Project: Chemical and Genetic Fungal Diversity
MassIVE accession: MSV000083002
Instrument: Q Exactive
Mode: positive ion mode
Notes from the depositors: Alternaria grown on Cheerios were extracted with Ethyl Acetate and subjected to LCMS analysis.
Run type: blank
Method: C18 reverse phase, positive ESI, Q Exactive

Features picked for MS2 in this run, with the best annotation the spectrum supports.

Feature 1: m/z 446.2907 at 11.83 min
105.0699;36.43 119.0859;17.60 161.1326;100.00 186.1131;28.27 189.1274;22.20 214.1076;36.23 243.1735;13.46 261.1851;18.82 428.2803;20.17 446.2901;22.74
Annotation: Ion formula C26H40NO5+; adduct and structure open.
Peak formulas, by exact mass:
- 105.0699 C8H9+
- 119.0859 C9H11+
- 161.1326 C12H17+
- 186.1131 C9H16NO3+
- 189.1274 C13H17O+
- 214.1076 C10H16NO4+
- 261.1851 C17H25O2+
- 428.2803 C26H38NO4+
- 446.2901 C26H40NO5+ precursor

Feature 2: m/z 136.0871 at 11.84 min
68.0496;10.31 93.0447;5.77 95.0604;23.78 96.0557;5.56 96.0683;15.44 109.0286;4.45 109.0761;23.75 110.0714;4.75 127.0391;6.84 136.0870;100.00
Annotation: Ion formula C7H10N3+; adduct and structure open.
Peak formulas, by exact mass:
- 68.0496 C4H6N+
- 93.0447 C5H5N2+
- 95.0604 C5H7N2+
- 96.0557 C4H6N3+
- 109.0761 C6H9N2+
- 110.0714 C5H8N3+
- 136.0870 C7H10N3+ precursor

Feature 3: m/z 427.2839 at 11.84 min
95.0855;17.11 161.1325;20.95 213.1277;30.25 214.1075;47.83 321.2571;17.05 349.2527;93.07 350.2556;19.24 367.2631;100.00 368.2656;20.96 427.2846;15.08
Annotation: Ion formula C27H39O4+; adduct and structure open.
Peak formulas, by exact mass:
- 95.0855 C7H11+
- 161.1325 C12H17+
- 213.1277 C15H17O+
- 321.2571 C24H33+
- 349.2527 C25H33O+
- 367.2631 C25H35O2+
- 427.2846 C27H39O4+ precursor
